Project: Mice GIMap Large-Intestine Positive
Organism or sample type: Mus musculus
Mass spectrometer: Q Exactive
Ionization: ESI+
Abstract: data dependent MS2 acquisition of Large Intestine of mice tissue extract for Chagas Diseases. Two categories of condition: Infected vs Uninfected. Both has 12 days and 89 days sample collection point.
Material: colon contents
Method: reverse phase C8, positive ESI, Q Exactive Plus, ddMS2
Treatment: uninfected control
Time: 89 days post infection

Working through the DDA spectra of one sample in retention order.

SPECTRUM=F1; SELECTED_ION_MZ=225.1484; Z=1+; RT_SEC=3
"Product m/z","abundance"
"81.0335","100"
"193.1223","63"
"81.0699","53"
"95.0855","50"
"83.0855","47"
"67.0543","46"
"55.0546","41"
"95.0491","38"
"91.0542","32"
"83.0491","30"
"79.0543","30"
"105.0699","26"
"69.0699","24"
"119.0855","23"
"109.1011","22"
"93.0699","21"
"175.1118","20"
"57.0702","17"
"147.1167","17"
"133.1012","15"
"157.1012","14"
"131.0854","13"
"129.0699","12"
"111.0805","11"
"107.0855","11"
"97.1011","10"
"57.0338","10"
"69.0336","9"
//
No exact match. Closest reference: FA 18:4;O ([M+H]+ 293.2111), shifted by -68.0626 (-C5H8). That gives C13H20O3 ([M+H]+). The scaffold is a hypothesis.
Fragment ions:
- 147.1167 = C11H15+ (C2H6O3 lost)
- 133.1012 = C10H13+ (C3H8O3 lost)
- 131.0854 = C10H11+ (C3H10O3 lost)
- 119.0855 = C9H11+
- 111.0805 = C7H11O+
- 109.1011 = C8H13+
- 107.0855 = C8H11+
- 105.0699 = C8H9+
- 97.1011 = C7H13+
- 95.0855 = C7H11+
- 95.0491 = C6H7O+
- 93.0699 = C7H9+
- 91.0542 = C7H7+
- 83.0855 = C6H11+
- 83.0491 = C5H7O+
- 81.0699 = C6H9+
- 81.0335 = C5H5O+
- 79.0543 = C6H7+
- 69.0699 = C5H9+
- 69.0336 = C4H5O+
- 67.0543 = C5H7+
- 57.0338 = C3H5O+
- 55.0546 = C4H7+

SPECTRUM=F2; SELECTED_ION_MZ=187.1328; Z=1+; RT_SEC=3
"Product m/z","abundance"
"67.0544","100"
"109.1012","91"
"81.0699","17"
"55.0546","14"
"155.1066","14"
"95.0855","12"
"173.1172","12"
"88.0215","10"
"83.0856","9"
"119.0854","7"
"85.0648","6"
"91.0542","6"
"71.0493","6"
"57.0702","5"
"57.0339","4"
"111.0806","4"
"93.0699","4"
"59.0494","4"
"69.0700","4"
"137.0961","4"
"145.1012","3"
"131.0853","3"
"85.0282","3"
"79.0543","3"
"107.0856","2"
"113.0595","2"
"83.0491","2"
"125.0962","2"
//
Ion C10H19O3+, likely [M+H]+ of C10H18O3; structure open. Confidence 0.98.
Fragment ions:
- 173.1172 = C9H17O3+ (CH2 lost)
- 155.1066 = C9H15O2+ (CH4O lost)
- 119.0854 = C9H11+ (CH8O3 lost)
- 111.0806 = C7H11O+ (C3H8O2 lost)
- 109.1012 = C8H13+ (C2H6O3 lost)
- 95.0855 = C7H11+ (C3H8O3 lost)
- 93.0699 = C7H9+ (C3H10O3 lost)
- 91.0542 = C7H7+ (C3H12O3 lost)
- 85.0648 = C5H9O+
- 83.0856 = C6H11+
- 81.0699 = C6H9+
- 71.0493 = C4H7O+
- 69.0700 = C5H9+
- 67.0544 = C5H7+
- 59.0494 = C3H7O+
- 57.0702 = C4H9+
- 57.0339 = C3H5O+
- 55.0546 = C4H7+
Possible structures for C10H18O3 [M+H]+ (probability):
- Methyl 9-oxononanoate, COC(=O)CCCCCCCC=O (0.29)
- other (0.71)

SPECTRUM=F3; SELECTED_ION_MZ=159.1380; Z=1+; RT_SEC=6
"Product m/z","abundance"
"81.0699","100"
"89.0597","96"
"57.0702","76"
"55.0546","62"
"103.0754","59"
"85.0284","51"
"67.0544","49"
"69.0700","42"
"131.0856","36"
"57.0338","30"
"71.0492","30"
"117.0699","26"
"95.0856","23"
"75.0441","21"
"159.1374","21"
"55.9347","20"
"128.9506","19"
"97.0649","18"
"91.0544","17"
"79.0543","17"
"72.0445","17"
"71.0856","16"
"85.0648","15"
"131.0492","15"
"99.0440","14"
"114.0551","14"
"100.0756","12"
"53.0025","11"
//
Ion C9H19O2+, likely [M+H]+ of C9H18O2; structure open. Confidence 0.98.
Fragment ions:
- 159.1374 = C9H19O2+ (precursor)
- 103.0754 = C5H11O2+ (C4H8 lost)
- 97.0649 = C6H9O+ (C3H10O lost)
- 95.0856 = C7H11+ (C2H8O2 lost)
- 85.0648 = C5H9O+ (C4H10O lost)
- 81.0699 = C6H9+ (C3H10O2 lost)
- 79.0543 = C6H7+ (C3H12O2 lost)
- 75.0441 = C3H7O2+ (C6H12 lost)
- 71.0856 = C5H11+ (C4H8O2 lost)
- 71.0492 = C4H7O+ (C5H12O lost)
- 69.0700 = C5H9+ (C4H10O2 lost)
- 67.0544 = C5H7+ (C4H12O2 lost)
- 57.0702 = C4H9+
- 57.0338 = C3H5O+
- 55.0546 = C4H7+
Possible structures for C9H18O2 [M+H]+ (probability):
- Perlargonic acid, CCCCCCCCC(=O)O (0.17)
- 7-methyloctanoic acid, CC(C)CCCCCC(=O)O (0.14)
- 6-methyloctanoic acid, CCC(C)CCCCC(=O)O (0.07)
- 4-Methyl-octanoic Acid, CCCCC(C)CCC(=O)O (0.05)
- 4-hydroxynon-2-en-1-ol, CCCCCC(O)C=CCO (0.03)
- other (0.54)

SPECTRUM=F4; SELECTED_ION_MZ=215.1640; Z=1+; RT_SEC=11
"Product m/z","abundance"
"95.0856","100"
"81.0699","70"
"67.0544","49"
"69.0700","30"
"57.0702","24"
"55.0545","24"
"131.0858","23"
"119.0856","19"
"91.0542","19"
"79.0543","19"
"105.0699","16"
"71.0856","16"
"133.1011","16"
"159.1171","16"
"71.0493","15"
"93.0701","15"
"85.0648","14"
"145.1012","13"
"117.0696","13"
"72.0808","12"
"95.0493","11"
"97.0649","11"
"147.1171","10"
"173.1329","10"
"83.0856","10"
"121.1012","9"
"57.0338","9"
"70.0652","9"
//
Ion C12H23O3+, likely [M+H]+ of C12H22O3; structure open. Confidence 0.95.
Fragment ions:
- 147.1171 = C11H15+ (CH8O3 lost)
- 145.1012 = C11H13+ (CH10O3 lost)
- 133.1011 = C10H13+ (C2H10O3 lost)
- 131.0858 = C10H11+ (C2H12O3 lost)
- 121.1012 = C9H13+ (C3H10O3 lost)
- 119.0856 = C9H11+ (C3H12O3 lost)
- 117.0696 = C9H9+ (C3H14O3 lost)
- 105.0699 = C8H9+
- 97.0649 = C6H9O+
- 95.0856 = C7H11+
- 95.0493 = C6H7O+
- 93.0701 = C7H9+
- 91.0542 = C7H7+
- 85.0648 = C5H9O+
- 83.0856 = C6H11+
- 81.0699 = C6H9+
- 79.0543 = C6H7+
- 71.0856 = C5H11+
- 71.0493 = C4H7O+
- 69.0700 = C5H9+
- 67.0544 = C5H7+
- 57.0702 = C4H9+
- 57.0338 = C3H5O+
- 55.0545 = C4H7+

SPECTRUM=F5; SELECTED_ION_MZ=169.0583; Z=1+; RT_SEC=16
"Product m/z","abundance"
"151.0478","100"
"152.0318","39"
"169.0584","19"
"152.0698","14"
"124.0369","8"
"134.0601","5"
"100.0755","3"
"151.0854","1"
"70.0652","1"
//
[M+Na]+ of C5H10N2O3: Glutamine, NC(=O)CCC(N)C(=O)O. Confidence 0.93.
Fragment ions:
- 169.0584 = C5H10N2NaO3+ (precursor)
- 152.0318 = C5H7NNaO3+ (NH3 lost)
- 151.0478 = C5H8N2NaO2+ (H2O lost)
- 124.0369 = C4H7NNaO2+ (CH3NO lost)
Possible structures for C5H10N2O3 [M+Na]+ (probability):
- Glutamine, NC(=O)CCC(N)C(=O)O (0.93)
- other (0.07)

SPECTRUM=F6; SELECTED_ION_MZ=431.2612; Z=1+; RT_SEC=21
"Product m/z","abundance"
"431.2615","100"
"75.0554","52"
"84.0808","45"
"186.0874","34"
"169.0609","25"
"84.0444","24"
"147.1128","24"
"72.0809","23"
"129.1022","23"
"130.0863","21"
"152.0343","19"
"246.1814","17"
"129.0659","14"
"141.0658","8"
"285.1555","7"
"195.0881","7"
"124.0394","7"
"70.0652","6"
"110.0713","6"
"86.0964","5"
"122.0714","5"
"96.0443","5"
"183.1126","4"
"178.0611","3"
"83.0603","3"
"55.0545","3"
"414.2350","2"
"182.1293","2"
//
Ion C18H35N6O6+, likely [M+H]+ of C18H34N6O6; structure open. Confidence 0.97.
Fragment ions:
- 431.2615 = C18H35N6O6+ (precursor)
- 414.2350 = C18H32N5O6+ (NH3 lost)
- 285.1555 = C12H21N4O4+
- 246.1814 = C11H24N3O3+
- 195.0881 = C8H11N4O2+
- 186.0874 = C7H12N3O3+
- 183.1126 = C9H15N2O2+
- 182.1293 = C9H16N3O+
- 178.0611 = C8H8N3O2+
- 169.0609 = C7H9N2O3+
- 152.0343 = C7H6NO3+
- 147.1128 = C6H15N2O2+
- 141.0658 = C6H9N2O2+
- 130.0863 = C6H12NO2+
- 129.1022 = C6H13N2O+
- 129.0659 = C5H9N2O2+
- 124.0394 = C6H6NO2+
- 122.0714 = C6H8N3+
- 110.0713 = C5H8N3+
- 96.0443 = C5H6NO+
- 86.0964 = C5H12N+
- 84.0808 = C5H10N+
- 84.0444 = C4H6NO+
- 83.0603 = C4H7N2+
- 75.0554 = C2H7N2O+
- 72.0809 = C4H10N+
- 70.0652 = C4H8N+
- 55.0545 = C4H7+
Possible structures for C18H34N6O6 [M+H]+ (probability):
- CC(C)C(NC(=O)C(CCC(N)=O)NC(=O)CN)C(=O)NC(CCCCN)C(=O)O (in silico) (0.15)
- other (0.85)

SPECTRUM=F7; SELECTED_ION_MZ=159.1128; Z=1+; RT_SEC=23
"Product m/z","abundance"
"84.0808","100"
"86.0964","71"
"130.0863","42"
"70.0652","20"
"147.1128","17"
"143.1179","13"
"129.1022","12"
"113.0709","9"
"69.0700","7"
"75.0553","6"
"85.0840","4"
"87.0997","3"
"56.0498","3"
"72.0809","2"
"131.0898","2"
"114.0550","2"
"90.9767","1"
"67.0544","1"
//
Ion C7H15N2O2+, likely [M+H]+ of C7H14N2O2; structure open. Confidence 0.83.
Fragment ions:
- 130.0863 = C6H12NO2+ (CH3N lost)
- 129.1022 = C6H13N2O+ (CH2O lost)
- 113.0709 = C5H9N2O+ (C2H6O lost)
- 86.0964 = C5H12N+ (C2H3NO2 lost)
- 84.0808 = C5H10N+ (C2H5NO2 lost)
- 75.0553 = C2H7N2O+ (C5H8O lost)
- 70.0652 = C4H8N+ (C3H7NO2 lost)
- 69.0700 = C5H9+ (C2H6N2O2 lost)
Possible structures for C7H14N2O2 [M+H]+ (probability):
- NCCCCCNC(=O)C=O (in silico) (0.16)
- CC(=O)C(=O)NCCCCN (in silico) (0.04)
- other (0.80)

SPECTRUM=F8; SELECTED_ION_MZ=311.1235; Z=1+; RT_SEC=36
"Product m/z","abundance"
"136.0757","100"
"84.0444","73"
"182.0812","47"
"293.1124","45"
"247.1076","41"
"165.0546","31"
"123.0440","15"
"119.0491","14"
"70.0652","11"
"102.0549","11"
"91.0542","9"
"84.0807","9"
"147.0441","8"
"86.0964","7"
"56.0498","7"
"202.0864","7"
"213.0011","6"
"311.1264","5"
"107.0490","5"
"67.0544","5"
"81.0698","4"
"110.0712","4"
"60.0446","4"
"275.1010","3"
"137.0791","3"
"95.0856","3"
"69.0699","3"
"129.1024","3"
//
Tentative: alpha-Glutamyl-Tyrosine (C14H18N2O6, [M+H]+), NC(CCC(=O)O)C(O)=NC(Cc1ccc(O)cc1)C(=O)O, or a close isomer.
Fragment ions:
- 311.1264 = C14H19N2O6+ (precursor)
- 293.1124 = C14H17N2O5+ (H2O lost)
- 247.1076 = C13H15N2O3+ (CH2O2 + H2O lost)
- 202.0864 = C12H12NO2+
- 182.0812 = C9H12NO3+
- 165.0546 = C9H9O3+
- 136.0757 = C8H10NO+
- 102.0549 = C4H8NO2+
- 84.0444 = C4H6NO+

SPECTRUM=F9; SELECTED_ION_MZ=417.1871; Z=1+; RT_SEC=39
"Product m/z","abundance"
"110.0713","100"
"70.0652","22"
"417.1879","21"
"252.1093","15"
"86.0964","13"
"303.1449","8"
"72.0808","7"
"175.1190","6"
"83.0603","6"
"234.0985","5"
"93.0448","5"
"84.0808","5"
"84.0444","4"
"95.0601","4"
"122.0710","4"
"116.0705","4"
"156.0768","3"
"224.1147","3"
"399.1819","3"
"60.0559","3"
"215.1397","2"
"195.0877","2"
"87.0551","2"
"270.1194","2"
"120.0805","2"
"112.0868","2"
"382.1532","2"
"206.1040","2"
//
Ion C19H25N6O5+, likely [M+H]+ of C19H24N6O5; structure open. Confidence 0.98.
Fragment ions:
- 417.1879 = C19H25N6O5+ (precursor)
- 303.1449 = C15H19N4O3+
- 252.1093 = C10H14N5O3+
- 234.0985 = C10H12N5O2+
- 175.1190 = C6H15N4O2+
- 110.0713 = C5H8N3+
- 93.0448 = C5H5N2+
- 86.0964 = C5H12N+
- 84.0808 = C5H10N+
- 84.0444 = C4H6NO+
- 83.0603 = C4H7N2+
- 72.0808 = C4H10N+
- 70.0652 = C4H8N+
Possible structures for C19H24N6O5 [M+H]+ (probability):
- NCC(=O)NCC(=O)NC(Cc1cnc[nH]1)C(=O)NC(Cc1ccccc1)C(=O)O (in silico) (0.13)
- NC(Cc1cnc[nH]1)C(=O)NCC(=O)NCC(=O)NC(Cc1ccccc1)C(=O)O (in silico) (0.05)
- other (0.82)

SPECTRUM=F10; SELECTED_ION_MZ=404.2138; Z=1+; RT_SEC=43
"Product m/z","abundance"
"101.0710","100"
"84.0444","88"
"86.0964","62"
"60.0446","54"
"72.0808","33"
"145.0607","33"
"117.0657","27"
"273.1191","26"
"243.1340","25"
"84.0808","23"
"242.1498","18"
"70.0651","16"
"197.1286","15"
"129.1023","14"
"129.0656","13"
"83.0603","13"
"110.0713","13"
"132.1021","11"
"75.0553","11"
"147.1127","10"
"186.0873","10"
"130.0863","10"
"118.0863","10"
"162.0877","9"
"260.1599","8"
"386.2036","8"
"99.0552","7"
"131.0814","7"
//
Ion C16H30N5O7+, likely [M+H]+ of C16H29N5O7; structure open. Confidence 0.96.
Fragment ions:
- 386.2036 = C16H28N5O6+ (H2O lost)
- 273.1191 = C10H17N4O5+
- 260.1599 = C11H22N3O4+
- 243.1340 = C11H19N2O4+
- 242.1498 = C11H20N3O3+
- 197.1286 = C10H17N2O2+
- 186.0873 = C7H12N3O3+
- 162.0877 = C5H12N3O3+
- 147.1127 = C6H15N2O2+
- 145.0607 = C5H9N2O3+
- 132.1021 = C6H14NO2+
- 131.0814 = C5H11N2O2+
- 130.0863 = C6H12NO2+
- 129.1023 = C6H13N2O+
- 129.0656 = C5H9N2O2+
- 118.0863 = C5H12NO2+
- 117.0657 = C4H9N2O2+
- 110.0713 = C5H8N3+
- 101.0710 = C4H9N2O+
- 99.0552 = C4H7N2O+
- 86.0964 = C5H12N+
- 84.0808 = C5H10N+
- 84.0444 = C4H6NO+
- 83.0603 = C4H7N2+
- 75.0553 = C2H7N2O+
- 72.0808 = C4H10N+
- 70.0651 = C4H8N+
- 60.0446 = C2H6NO+
Possible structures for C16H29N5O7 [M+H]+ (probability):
- CC(C)CC(NC(=O)C(CCC(N)=O)NC(=O)CNC(=O)C(N)CO)C(=O)O (in silico) (0.15)
- other (0.85)

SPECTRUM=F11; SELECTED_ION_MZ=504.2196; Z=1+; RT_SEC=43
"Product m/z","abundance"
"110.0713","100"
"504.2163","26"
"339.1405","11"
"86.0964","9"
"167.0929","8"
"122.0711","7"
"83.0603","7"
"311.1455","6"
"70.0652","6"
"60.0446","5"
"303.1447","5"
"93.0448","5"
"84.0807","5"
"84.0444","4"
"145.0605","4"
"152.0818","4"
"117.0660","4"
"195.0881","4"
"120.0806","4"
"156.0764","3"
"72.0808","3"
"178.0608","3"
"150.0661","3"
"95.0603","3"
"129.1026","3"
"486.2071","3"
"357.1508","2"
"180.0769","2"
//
Ion C22H30N7O7+, likely [M+H]+ of C22H29N7O7; structure open. Confidence 0.99.
Fragment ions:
- 504.2163 = C22H30N7O7+ (precursor)
- 339.1405 = C13H19N6O5+
- 311.1455 = C12H19N6O4+
- 167.0929 = C7H11N4O+
- 145.0605 = C5H9N2O3+
- 122.0711 = C6H8N3+
- 110.0713 = C5H8N3+
- 93.0448 = C5H5N2+
- 86.0964 = C5H12N+
- 84.0807 = C5H10N+
- 84.0444 = C4H6NO+
- 83.0603 = C4H7N2+
- 70.0652 = C4H8N+
- 60.0446 = C2H6NO+
Possible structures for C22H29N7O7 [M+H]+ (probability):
- NC(CO)C(=O)NCC(=O)NCC(=O)NC(Cc1cnc[nH]1)C(=O)NC(Cc1ccccc1)C(=O)O (in silico) (0.17)
- NCC(=O)NC(CO)C(=O)NCC(=O)NC(Cc1cnc[nH]1)C(=O)NC(Cc1ccccc1)C(=O)O (in silico) (0.03)
- other (0.80)

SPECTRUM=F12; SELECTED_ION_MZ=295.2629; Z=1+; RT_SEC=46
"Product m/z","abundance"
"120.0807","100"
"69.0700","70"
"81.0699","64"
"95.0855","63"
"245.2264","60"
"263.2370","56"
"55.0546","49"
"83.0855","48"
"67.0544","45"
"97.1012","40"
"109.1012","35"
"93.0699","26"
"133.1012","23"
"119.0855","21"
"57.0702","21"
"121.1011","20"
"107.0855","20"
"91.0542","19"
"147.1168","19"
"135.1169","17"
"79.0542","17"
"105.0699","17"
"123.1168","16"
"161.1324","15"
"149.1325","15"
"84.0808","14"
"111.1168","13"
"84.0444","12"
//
Unassigned.

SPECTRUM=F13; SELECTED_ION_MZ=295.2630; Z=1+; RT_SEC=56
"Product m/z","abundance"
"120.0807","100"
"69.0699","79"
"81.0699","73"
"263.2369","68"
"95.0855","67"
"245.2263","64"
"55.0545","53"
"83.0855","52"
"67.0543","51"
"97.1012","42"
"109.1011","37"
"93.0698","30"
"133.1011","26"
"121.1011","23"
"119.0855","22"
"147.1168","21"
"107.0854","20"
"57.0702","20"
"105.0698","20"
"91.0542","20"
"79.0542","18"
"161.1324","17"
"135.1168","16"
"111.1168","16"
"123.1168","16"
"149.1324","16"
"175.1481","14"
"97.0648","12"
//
Unassigned.

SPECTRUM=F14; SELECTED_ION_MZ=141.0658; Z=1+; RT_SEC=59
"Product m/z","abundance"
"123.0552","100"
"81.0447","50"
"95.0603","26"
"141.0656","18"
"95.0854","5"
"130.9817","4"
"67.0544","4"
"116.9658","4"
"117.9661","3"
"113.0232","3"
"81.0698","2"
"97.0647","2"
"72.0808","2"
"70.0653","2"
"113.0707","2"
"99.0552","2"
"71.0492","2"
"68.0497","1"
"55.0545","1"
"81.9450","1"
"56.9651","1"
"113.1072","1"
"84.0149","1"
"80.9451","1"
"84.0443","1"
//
Composition C6H9N2O2+; not identified further. Likely class: Azoles. Confidence 1.00.
Fragment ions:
- 141.0656 = C6H9N2O2+ (precursor)
- 123.0552 = C6H7N2O+ (H2O lost)
- 95.0603 = C5H7N2+ (CH2O2 lost)
- 81.0447 = C4H5N2+ (C2H4O2 lost)

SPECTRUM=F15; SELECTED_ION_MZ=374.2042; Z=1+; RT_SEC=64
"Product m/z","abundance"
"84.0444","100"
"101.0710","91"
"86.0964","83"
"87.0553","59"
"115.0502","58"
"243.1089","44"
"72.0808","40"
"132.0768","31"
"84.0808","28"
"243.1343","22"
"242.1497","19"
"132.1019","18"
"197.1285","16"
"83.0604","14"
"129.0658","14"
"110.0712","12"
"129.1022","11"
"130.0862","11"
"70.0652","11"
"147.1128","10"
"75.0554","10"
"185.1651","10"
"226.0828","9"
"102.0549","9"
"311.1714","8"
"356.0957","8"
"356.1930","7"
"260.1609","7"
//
Ion C15H28N5O6+, likely [M+H]+ of C15H27N5O6; structure open. Confidence 0.98.
Fragment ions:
- 356.1930 = C15H26N5O5+ (H2O lost)
- 311.1714 = C14H23N4O4+ (CH5NO2 lost)
- 260.1609 = C11H22N3O4+
- 243.1343 = C11H19N2O4+
- 243.1089 = C9H15N4O4+
- 242.1497 = C11H20N3O3+
- 226.0828 = C9H12N3O4+
- 197.1285 = C10H17N2O2+
- 185.1651 = C10H21N2O+
- 147.1128 = C6H15N2O2+
- 132.1019 = C6H14NO2+
- 132.0768 = C4H10N3O2+
- 130.0862 = C6H12NO2+
- 129.1022 = C6H13N2O+
- 129.0658 = C5H9N2O2+
- 115.0502 = C4H7N2O2+
- 110.0712 = C5H8N3+
- 102.0549 = C4H8NO2+
- 101.0710 = C4H9N2O+
- 87.0553 = C3H7N2O+
- 86.0964 = C5H12N+
- 84.0808 = C5H10N+
- 84.0444 = C4H6NO+
- 83.0604 = C4H7N2+
- 75.0554 = C2H7N2O+
- 72.0808 = C4H10N+
- 70.0652 = C4H8N+

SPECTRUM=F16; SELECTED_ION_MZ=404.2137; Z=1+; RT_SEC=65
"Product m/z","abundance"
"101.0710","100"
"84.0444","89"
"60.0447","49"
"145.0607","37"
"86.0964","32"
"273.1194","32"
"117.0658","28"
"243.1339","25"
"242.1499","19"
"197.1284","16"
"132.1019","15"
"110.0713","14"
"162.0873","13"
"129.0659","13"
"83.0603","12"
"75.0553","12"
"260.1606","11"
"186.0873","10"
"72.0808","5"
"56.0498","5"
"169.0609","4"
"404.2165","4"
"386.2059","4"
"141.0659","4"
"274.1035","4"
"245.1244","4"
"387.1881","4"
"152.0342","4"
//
Ion C16H30N5O7+, likely [M+H]+ of C16H29N5O7; structure open. Confidence 1.00.
Fragment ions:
- 404.2165 = C16H30N5O7+ (precursor)
- 274.1035 = C10H16N3O6+
- 273.1194 = C10H17N4O5+
- 260.1606 = C11H22N3O4+
- 245.1244 = C9H17N4O4+
- 243.1339 = C11H19N2O4+
- 242.1499 = C11H20N3O3+
- 197.1284 = C10H17N2O2+
- 186.0873 = C7H12N3O3+
- 169.0609 = C7H9N2O3+
- 162.0873 = C5H12N3O3+
- 145.0607 = C5H9N2O3+
- 141.0659 = C6H9N2O2+
- 132.1019 = C6H14NO2+
- 129.0659 = C5H9N2O2+
- 117.0658 = C4H9N2O2+
- 110.0713 = C5H8N3+
- 101.0710 = C4H9N2O+
- 86.0964 = C5H12N+
- 84.0444 = C4H6NO+
- 83.0603 = C4H7N2+
- 75.0553 = C2H7N2O+
- 72.0808 = C4H10N+
- 60.0447 = C2H6NO+
- 56.0498 = C3H6N+
Possible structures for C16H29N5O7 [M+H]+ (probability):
- CC(C)CC(NC(=O)C(CCC(N)=O)NC(=O)CNC(=O)C(N)CO)C(=O)O (in silico) (0.15)
- other (0.85)

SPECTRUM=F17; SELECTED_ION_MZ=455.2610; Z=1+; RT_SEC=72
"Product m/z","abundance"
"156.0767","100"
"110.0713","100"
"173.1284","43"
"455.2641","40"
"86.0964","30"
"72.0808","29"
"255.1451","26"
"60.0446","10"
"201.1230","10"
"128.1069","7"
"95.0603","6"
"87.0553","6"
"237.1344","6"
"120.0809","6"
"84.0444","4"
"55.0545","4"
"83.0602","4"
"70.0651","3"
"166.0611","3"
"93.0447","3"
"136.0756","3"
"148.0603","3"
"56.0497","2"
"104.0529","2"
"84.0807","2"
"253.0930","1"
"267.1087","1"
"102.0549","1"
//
Ion C20H35N6O6+, likely [M+H]+ of C20H34N6O6; structure open. Confidence 0.97.
Fragment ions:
- 455.2641 = C20H35N6O6+ (precursor)
- 255.1451 = C11H19N4O3+
- 237.1344 = C11H17N4O2+
- 201.1230 = C9H17N2O3+
- 173.1284 = C8H17N2O2+
- 156.0767 = C6H10N3O2+
- 128.1069 = C7H14NO+
- 120.0809 = C8H10N+
- 110.0713 = C5H8N3+
- 95.0603 = C5H7N2+
- 87.0553 = C3H7N2O+
- 86.0964 = C5H12N+
- 72.0808 = C4H10N+
- 60.0446 = C2H6NO+
Possible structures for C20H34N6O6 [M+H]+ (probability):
- CC(C)CC(NC(=O)C(N)CO)C(=O)NC(C(=O)NC(Cc1cnc[nH]1)C(=O)O)C(C)C (in silico) (0.08)
- CCC(C)C(NC(=O)C(N)CO)C(=O)NC(C(=O)NC(Cc1cnc[nH]1)C(=O)O)C(C)C (in silico) (0.05)
- other (0.87)

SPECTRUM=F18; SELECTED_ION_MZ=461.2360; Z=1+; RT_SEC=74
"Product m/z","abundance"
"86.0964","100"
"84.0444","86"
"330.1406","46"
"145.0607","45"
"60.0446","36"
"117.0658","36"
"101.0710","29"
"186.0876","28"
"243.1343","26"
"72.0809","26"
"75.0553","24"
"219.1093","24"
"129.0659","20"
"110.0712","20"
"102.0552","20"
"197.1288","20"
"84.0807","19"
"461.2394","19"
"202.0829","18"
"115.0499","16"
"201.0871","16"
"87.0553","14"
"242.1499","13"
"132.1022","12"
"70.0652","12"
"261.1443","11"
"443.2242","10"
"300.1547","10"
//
Ion C18H33N6O8+, likely [M+H]+ of C18H32N6O8; structure open. Confidence 0.96.
Fragment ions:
- 461.2394 = C18H33N6O8+ (precursor)
- 443.2242 = C18H31N6O7+ (H2O lost)
- 330.1406 = C12H20N5O6+
- 300.1547 = C13H22N3O5+
- 261.1443 = C11H21N2O5+
- 242.1499 = C11H20N3O3+
- 219.1093 = C7H15N4O4+
- 202.0829 = C7H12N3O4+
- 201.0871 = C8H13N2O4+
- 197.1288 = C10H17N2O2+
- 186.0876 = C7H12N3O3+
- 145.0607 = C5H9N2O3+
- 132.1022 = C6H14NO2+
- 129.0659 = C5H9N2O2+
- 117.0658 = C4H9N2O2+
- 115.0499 = C4H7N2O2+
- 110.0712 = C5H8N3+
- 102.0552 = C4H8NO2+
- 101.0710 = C4H9N2O+
- 87.0553 = C3H7N2O+
- 86.0964 = C5H12N+
- 84.0807 = C5H10N+
- 84.0444 = C4H6NO+
- 75.0553 = C2H7N2O+
- 72.0809 = C4H10N+
- 70.0652 = C4H8N+
- 60.0446 = C2H6NO+
Possible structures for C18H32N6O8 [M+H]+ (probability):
- CC(C)CC(NC(=O)C(CCC(N)=O)NC(=O)CNC(=O)CNC(=O)C(N)CO)C(=O)O (in silico) (0.13)
- other (0.87)

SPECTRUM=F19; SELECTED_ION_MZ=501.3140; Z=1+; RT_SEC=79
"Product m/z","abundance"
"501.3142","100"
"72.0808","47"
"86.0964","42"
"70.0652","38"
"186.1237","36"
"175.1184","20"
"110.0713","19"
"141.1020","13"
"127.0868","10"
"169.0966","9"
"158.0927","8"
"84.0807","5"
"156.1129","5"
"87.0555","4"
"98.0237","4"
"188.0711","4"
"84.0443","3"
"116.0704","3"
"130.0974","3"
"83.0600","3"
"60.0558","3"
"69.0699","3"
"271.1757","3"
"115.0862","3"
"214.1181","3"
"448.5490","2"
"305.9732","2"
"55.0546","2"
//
Ion C21H41N8O6+, likely [M+H]+ of C21H40N8O6; structure open. Confidence 0.98.
Fragment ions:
- 501.3142 = C21H41N8O6+ (precursor)
- 271.1757 = C12H23N4O3+
- 214.1181 = C9H16N3O3+
- 188.0711 = C11H10NO2+
- 186.1237 = C8H16N3O2+
- 175.1184 = C6H15N4O2+
- 169.0966 = C8H13N2O2+
- 158.0927 = C6H12N3O2+
- 156.1129 = C7H14N3O+
- 141.1020 = C7H13N2O+
- 130.0974 = C5H12N3O+
- 127.0868 = C6H11N2O+
- 116.0704 = C5H10NO2+
- 115.0862 = C5H11N2O+
- 110.0713 = C5H8N3+
- 98.0237 = C4H4NO2+
- 87.0555 = C3H7N2O+
- 86.0964 = C5H12N+
- 84.0807 = C5H10N+
- 84.0443 = C4H6NO+
- 83.0600 = C4H7N2+
- 72.0808 = C4H10N+
- 70.0652 = C4H8N+
- 69.0699 = C5H9+
- 55.0546 = C4H7+
Possible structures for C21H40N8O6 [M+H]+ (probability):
- CCC(C)C(NC(=O)C(NC(=O)C(N)CC(N)=O)C(C)C)C(=O)NC(CCCNC(=N)N)C(=O)O (in silico) (0.10)
- CC(C)CC(NC(=O)C(NC(=O)C(N)CC(N)=O)C(C)C)C(=O)NC(CCCNC(=N)N)C(=O)O (in silico) (0.06)
- other (0.84)

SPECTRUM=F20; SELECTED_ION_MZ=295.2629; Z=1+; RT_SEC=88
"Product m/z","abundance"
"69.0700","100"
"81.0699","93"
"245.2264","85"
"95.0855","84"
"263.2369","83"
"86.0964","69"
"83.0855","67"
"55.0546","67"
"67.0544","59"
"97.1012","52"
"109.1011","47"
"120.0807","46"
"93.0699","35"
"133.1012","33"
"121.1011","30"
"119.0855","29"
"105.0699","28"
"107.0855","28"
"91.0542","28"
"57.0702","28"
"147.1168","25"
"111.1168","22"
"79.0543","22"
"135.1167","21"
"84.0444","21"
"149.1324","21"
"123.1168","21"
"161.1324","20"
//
Not annotated.

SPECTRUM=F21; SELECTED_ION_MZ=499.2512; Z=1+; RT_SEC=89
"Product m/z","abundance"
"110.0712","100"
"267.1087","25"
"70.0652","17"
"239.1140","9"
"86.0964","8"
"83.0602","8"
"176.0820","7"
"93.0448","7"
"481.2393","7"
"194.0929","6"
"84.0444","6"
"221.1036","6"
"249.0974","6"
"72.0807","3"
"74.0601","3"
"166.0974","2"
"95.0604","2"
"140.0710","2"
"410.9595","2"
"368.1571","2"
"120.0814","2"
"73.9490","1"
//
Ion C21H35N6O8+, likely [M+H]+ of C21H34N6O8; structure open. Confidence 0.99.
Fragment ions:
- 481.2393 = C21H33N6O7+ (H2O lost)
- 267.1087 = C11H15N4O4+
- 239.1140 = C10H15N4O3+
- 221.1036 = C10H13N4O2+
- 194.0929 = C9H12N3O2+
- 176.0820 = C9H10N3O+
- 110.0712 = C5H8N3+
- 93.0448 = C5H5N2+
- 86.0964 = C5H12N+
- 84.0444 = C4H6NO+
- 83.0602 = C4H7N2+
- 70.0652 = C4H8N+
Possible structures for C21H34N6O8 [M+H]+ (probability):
- CC(C)CC(NC(=O)C(NC(=O)C(CCC(=O)O)NC(=O)C(N)Cc1cnc[nH]1)C(C)O)C(=O)O (in silico) (0.07)
- CCC(C)C(NC(=O)C(NC(=O)C(CCC(=O)O)NC(=O)C(N)Cc1cnc[nH]1)C(C)O)C(=O)O (in silico) (0.07)
- other (0.86)

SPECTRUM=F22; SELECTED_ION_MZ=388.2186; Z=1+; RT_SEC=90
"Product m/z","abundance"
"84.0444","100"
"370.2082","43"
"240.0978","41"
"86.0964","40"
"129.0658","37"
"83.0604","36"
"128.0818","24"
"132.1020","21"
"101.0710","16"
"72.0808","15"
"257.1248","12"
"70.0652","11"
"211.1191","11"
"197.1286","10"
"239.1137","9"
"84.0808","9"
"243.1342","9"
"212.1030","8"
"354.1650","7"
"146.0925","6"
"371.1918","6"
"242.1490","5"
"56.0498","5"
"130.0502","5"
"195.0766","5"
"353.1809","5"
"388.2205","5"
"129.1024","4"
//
Ion C16H30N5O6+, likely [M+H]+ of C16H29N5O6; structure open. Confidence 1.00.
Fragment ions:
- 388.2205 = C16H30N5O6+ (precursor)
- 371.1918 = C16H27N4O6+ (NH3 lost)
- 370.2082 = C16H28N5O5+ (H2O lost)
- 353.1809 = C16H25N4O5+ (H2O + NH3 lost)
- 257.1248 = C10H17N4O4+
- 243.1342 = C11H19N2O4+
- 242.1490 = C11H20N3O3+
- 240.0978 = C10H14N3O4+
- 239.1137 = C10H15N4O3+
- 212.1030 = C9H14N3O3+
- 211.1191 = C9H15N4O2+
- 197.1286 = C10H17N2O2+
- 195.0766 = C9H11N2O3+
- 146.0925 = C5H12N3O2+
- 132.1020 = C6H14NO2+
- 130.0502 = C5H8NO3+
- 129.0658 = C5H9N2O2+
- 128.0818 = C5H10N3O+
- 101.0710 = C4H9N2O+
- 86.0964 = C5H12N+
- 84.0808 = C5H10N+
- 84.0444 = C4H6NO+
- 83.0604 = C4H7N2+
- 72.0808 = C4H10N+
- 70.0652 = C4H8N+
- 56.0498 = C3H6N+
Possible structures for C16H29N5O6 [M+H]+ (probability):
- Gln-Gln-Leu, CC(C)CC(NC(=O)C(CCC(N)=O)NC(=O)C(N)CCC(N)=O)C(=O)O (0.43)
- Gln-Gln-Ile, CCC(C)C(NC(=O)C(CCC(N)=O)NC(=O)C(N)CCC(N)=O)C(=O)O (0.10)
- other (0.47)
